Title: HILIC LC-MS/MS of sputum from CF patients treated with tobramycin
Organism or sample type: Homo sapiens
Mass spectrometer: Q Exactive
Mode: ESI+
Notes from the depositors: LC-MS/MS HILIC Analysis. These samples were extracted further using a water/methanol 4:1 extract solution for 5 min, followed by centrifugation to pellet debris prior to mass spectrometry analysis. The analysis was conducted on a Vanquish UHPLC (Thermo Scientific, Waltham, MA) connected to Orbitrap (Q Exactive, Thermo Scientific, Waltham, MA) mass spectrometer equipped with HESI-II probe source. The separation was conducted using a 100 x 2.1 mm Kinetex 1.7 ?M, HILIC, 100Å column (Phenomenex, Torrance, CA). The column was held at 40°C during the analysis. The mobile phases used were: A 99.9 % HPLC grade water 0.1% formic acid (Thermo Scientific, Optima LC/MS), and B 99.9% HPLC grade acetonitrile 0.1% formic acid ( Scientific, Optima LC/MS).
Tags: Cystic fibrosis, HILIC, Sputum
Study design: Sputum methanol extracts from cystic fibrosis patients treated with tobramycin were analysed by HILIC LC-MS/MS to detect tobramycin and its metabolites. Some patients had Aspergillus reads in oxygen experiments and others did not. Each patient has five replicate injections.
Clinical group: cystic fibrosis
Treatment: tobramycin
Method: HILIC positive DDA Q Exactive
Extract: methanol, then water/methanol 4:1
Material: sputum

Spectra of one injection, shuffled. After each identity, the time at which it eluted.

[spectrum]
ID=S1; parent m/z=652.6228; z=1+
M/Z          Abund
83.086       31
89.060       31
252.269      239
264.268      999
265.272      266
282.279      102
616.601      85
C41H82NO4+; most likely C41H81NO4 as [M+H]+. No structure assigned. Class: Sphingolipids. (p = 0.96). It comes off at 12.6 min.
Fragment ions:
- m/z 252.269 C17H34N+
- m/z 264.268 C18H34N+
- m/z 282.279 C18H36NO+
- m/z 616.601 C41H78NO2+

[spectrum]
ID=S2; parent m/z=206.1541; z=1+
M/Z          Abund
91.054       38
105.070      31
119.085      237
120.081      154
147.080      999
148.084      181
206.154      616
Ion formula C13H20NO+; adduct and structure open. (p = 1.00). It comes off at 12.3 min.
Fragment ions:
- m/z 119.085 C9H11+
- m/z 120.081 C8H10N+
- m/z 147.080 C10H11O+
- m/z 206.154 C13H20NO+ precursor
Ranked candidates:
- CC(=O)c1ccc(CC[N+](C)(C)C)cc1 as [M]+ (in silico) (0.13)
- CCCNC1CCc2c(O)cccc2C1 as [M+H]+ (0.13)
- other (0.74)

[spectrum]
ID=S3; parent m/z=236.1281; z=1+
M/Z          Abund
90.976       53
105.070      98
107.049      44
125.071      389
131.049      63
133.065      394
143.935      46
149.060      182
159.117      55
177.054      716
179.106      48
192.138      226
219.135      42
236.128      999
Ion formula C13H18NO3+; adduct and structure open. (p = 1.00). It comes off at 12.2 min.
Fragment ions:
- m/z 105.070 C8H9+
- m/z 107.049 C7H7O+
- m/z 131.049 C9H7O+
- m/z 133.065 C9H9O+
- m/z 149.060 C9H9O2+
- m/z 159.117 C12H15+
- m/z 177.054 C10H9O3+
- m/z 179.106 C11H15O2+
- m/z 192.138 C12H18NO+
- m/z 236.128 C13H18NO3+ precursor

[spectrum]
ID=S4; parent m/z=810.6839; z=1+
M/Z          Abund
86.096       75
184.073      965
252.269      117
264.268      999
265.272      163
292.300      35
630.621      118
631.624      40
Level 3: HexCer 18:1;O2/24:1 | C48H91NO8 | [M+H]+. It comes off at 12.6 min.
Fragment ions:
- m/z 252.269 C17H34N+
- m/z 264.268 C18H34N+
- m/z 630.621 C42H80NO2+

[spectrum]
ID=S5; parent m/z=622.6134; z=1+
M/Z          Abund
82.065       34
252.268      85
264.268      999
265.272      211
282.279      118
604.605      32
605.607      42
Fragments are those of a ceramide. Mass fits Cer 18:1;O2/22:0, C40H79NO3, as [M+H]+. Double-bond positions are not determined. It comes off at 12.7 min.
Fragment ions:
- m/z 252.268 C17H34N+
- m/z 264.268 C18H34N+
- m/z 282.279 C18H36NO+

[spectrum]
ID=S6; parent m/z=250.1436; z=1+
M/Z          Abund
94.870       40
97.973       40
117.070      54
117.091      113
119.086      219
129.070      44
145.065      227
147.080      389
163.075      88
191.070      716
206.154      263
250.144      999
Ion formula C14H20NO3+; adduct and structure open. (p = 0.99). It comes off at 12.2 min.
Fragment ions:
- m/z 117.070 C9H9+
- m/z 117.091 C6H13O2+
- m/z 119.086 C9H11+
- m/z 129.070 C10H9+
- m/z 145.065 C10H9O+
- m/z 147.080 C10H11O+
- m/z 163.075 C10H11O2+
- m/z 191.070 C11H11O3+
- m/z 206.154 C13H20NO+
- m/z 250.144 C14H20NO3+ precursor

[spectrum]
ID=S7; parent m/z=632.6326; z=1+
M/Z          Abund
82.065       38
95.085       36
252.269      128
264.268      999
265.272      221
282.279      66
Level 3: Cer 18:1;O2/24:0 | C42H83NO3 | [M+H-H2O]+. It comes off at 12.7 min.
Fragment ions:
- m/z 252.269 C17H34N+
- m/z 264.268 C18H34N+
- m/z 282.279 C18H36NO+

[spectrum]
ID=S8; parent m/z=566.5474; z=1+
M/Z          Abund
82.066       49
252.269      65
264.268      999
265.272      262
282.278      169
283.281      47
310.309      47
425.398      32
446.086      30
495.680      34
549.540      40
ceramide; Cer 18:1;O2/18:0; C36H71NO3; [M+H]+. Double-bond positions are not determined. It comes off at 12.8 min.
Fragment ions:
- m/z 82.066 C5H8N+
- m/z 252.269 C17H34N+
- m/z 264.268 C18H34N+
- m/z 282.278 C18H36NO+
- m/z 310.309 C20H40NO+

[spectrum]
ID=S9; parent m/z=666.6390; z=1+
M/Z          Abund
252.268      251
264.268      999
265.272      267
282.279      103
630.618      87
C42H84NO4+; most likely C42H83NO4 as [M+H]+. No structure assigned. (p = 0.99). It comes off at 13.4 min.
Fragment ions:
- m/z 252.268 C17H34N+
- m/z 264.268 C18H34N+
- m/z 282.279 C18H36NO+
- m/z 630.618 C42H80NO2+

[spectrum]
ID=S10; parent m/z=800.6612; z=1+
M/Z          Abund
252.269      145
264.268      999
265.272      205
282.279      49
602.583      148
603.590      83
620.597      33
C46H90NO9+; most likely C46H89NO9 as [M+H]+. No structure assigned. Class: Fatty Acyls. (p = 0.97). It comes off at 13.3 min.
Fragment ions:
- m/z 252.269 C17H34N+
- m/z 264.268 C18H34N+
- m/z 282.279 C18H36NO+

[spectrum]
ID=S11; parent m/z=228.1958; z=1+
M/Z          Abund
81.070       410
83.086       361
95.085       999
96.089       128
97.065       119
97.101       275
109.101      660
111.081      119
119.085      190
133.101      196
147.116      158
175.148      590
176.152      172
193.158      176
Ion formula C13H26NO2+; adduct and structure open. (p = 1.00). It comes off at 12.2 min.
Fragment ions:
- m/z 81.070 C6H9+
- m/z 83.086 C6H11+
- m/z 95.085 C7H11+
- m/z 97.065 C6H9O+
- m/z 97.101 C7H13+
- m/z 109.101 C8H13+
- m/z 111.081 C7H11O+
- m/z 119.085 C9H11+
- m/z 133.101 C10H13+
- m/z 147.116 C11H15+
- m/z 175.148 C13H19+
- m/z 193.158 C13H21O+

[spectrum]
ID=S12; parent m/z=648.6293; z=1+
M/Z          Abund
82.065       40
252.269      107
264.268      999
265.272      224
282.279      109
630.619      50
Head-group and chain ions give ceramide: Cer 18:1;O2/24:1, C42H81NO3, [M+H]+. It comes off at 12.6 min.
Fragment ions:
- m/z 82.065 C5H8N+
- m/z 252.269 C17H34N+
- m/z 264.268 C18H34N+
- m/z 282.279 C18H36NO+
- m/z 630.619 C42H80NO2+

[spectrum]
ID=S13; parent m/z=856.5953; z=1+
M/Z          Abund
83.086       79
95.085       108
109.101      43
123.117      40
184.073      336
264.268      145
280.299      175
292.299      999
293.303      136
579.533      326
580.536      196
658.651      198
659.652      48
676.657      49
Precursor ion composition C43H87NO13P+; no structure assigned. It comes off at 12.6 min.
Fragment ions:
- m/z 83.086 C6H11+
- m/z 95.085 C7H11+
- m/z 109.101 C8H13+
- m/z 123.117 C9H15+
- m/z 184.073 C5H15NO4P+
- m/z 264.268 C18H34N+
- m/z 280.299 C19H38N+
- m/z 292.299 C20H38N+
- m/z 579.533 C37H71O4+

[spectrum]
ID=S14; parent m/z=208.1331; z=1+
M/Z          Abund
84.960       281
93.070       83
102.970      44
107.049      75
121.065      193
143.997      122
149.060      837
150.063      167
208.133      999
Ion formula C12H18NO2+; adduct and structure open. (p = 1.00). It comes off at 12.2 min.
Fragment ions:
- m/z 93.070 C7H9+
- m/z 107.049 C7H7O+
- m/z 121.065 C8H9O+
- m/z 149.060 C9H9O2+
- m/z 208.133 C12H18NO2+ precursor
Ranked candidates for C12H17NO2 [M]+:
- Phenylalanine betaine, C[N+](C)(C)C(Cc1ccccc1)C(=O)[O-] (0.12)
- other (0.88)

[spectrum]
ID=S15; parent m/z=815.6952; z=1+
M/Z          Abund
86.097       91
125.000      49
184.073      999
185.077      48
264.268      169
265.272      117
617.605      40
sphingomyelin; SM 42:1;O2; C47H95N2O6P; [M+H]+. It comes off at 12.8 min.
Fragment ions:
- m/z 86.097 C5H12N+
- m/z 125.000 C2H6O4P+
- m/z 184.073 C5H15NO4P+
- m/z 264.268 C18H34N+

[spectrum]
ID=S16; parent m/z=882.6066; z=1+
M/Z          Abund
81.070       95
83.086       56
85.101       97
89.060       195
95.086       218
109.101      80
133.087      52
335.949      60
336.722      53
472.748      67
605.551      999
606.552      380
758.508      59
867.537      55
Level 3: PI 36:1 | C45H85O13P | [M+NH4]+. It comes off at 12.6 min.
Fragment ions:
- m/z 81.070 C6H9+
- m/z 83.086 C6H11+
- m/z 85.101 C6H13+
- m/z 95.086 C7H11+
- m/z 109.101 C8H13+
- m/z 605.551 C39H73O4+

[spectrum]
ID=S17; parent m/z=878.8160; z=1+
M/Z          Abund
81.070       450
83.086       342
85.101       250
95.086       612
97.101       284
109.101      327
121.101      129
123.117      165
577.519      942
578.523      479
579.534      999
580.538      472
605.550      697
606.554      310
Lipid: TG 52:1 (C55H104O6, [M+NH4]+). It comes off at 12.9 min.
Fragment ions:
- m/z 81.070 C6H9+
- m/z 83.086 C6H11+
- m/z 85.101 C6H13+
- m/z 95.086 C7H11+
- m/z 97.101 C7H13+
- m/z 109.101 C8H13+
- m/z 121.101 C9H13+
- m/z 123.117 C9H15+
- m/z 577.519 C37H69O4+
- m/z 579.534 C37H71O4+
- m/z 605.550 C39H73O4+

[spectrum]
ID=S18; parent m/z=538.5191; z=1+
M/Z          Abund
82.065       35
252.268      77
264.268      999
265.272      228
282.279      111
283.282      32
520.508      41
Cer 18:1;O2/16:0, C34H67NO3, [M+H]+; ceramide by its class-specific fragments. It comes off at 12.7 min.
Fragment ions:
- m/z 252.268 C17H34N+
- m/z 264.268 C18H34N+
- m/z 282.279 C18H36NO+
- m/z 520.508 C34H66NO2+

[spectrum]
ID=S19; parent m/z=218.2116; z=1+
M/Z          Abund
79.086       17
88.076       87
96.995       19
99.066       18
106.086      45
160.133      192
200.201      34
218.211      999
Ion formula C12H28NO2+; adduct and structure open. (p = 1.00). It comes off at 12.2 min.
Fragment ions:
- m/z 160.133 C8H18NO2+
- m/z 200.201 C12H26NO+
- m/z 218.211 C12H28NO2+ precursor

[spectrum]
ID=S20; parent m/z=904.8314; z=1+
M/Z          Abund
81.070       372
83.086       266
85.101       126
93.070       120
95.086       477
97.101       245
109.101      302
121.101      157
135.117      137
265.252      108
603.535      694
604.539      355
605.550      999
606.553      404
Lipid: TG 54:2 (C57H106O6, [M+NH4]+). It comes off at 12.9 min.
Fragment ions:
- m/z 81.070 C6H9+
- m/z 83.086 C6H11+
- m/z 85.101 C6H13+
- m/z 93.070 C7H9+
- m/z 95.086 C7H11+
- m/z 97.101 C7H13+
- m/z 109.101 C8H13+
- m/z 121.101 C9H13+
- m/z 135.117 C10H15+
- m/z 265.252 C18H33O+
- m/z 603.535 C39H71O4+
- m/z 605.550 C39H73O4+

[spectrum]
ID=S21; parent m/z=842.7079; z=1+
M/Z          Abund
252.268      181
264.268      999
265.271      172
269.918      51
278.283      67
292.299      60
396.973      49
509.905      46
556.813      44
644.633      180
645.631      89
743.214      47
Lipid HexCer 43:1;O3 (C49H95NO9, [M+H]+); chains and positions are not fixed. (p = 0.91). It comes off at 13.4 min.
Fragment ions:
- m/z 252.268 C17H34N+
- m/z 264.268 C18H34N+
- m/z 278.283 C19H36N+
- m/z 292.299 C20H38N+
- m/z 644.633 C43H82NO2+
- m/z 645.631 C47H81+

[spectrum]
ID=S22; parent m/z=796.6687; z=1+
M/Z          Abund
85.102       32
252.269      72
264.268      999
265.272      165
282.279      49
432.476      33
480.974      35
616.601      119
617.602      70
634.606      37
Lipid: HexCer 18:1;O2/23:1 (C47H89NO8, [M+H]+). Double-bond positions are not determined. It comes off at 12.7 min.
Fragment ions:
- m/z 252.269 C17H34N+
- m/z 264.268 C18H34N+
- m/z 282.279 C18H36NO+
- m/z 616.601 C41H78NO2+
- m/z 617.602 C45H77+

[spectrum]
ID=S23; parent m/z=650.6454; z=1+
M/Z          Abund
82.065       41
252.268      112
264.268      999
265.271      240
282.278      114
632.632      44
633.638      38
[M+H]+ of Cer 18:1;O2/24:0, C42H83NO3 (rule-based lipid annotation). It comes off at 12.9 min.
Fragment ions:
- m/z 82.065 C5H8N+
- m/z 252.268 C17H34N+
- m/z 264.268 C18H34N+
- m/z 282.278 C18H36NO+
- m/z 632.632 C42H82NO2+

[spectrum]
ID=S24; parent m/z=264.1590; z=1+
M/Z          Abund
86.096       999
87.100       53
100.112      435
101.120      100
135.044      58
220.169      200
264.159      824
Tentative composition C15H22NO3+. (p = 0.60). It comes off at 12.3 min.
Fragment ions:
- m/z 86.096 C5H12N+
- m/z 100.112 C6H14N+
- m/z 135.044 C8H7O2+
- m/z 220.169 C14H22NO+
- m/z 264.159 C15H22NO3+ precursor
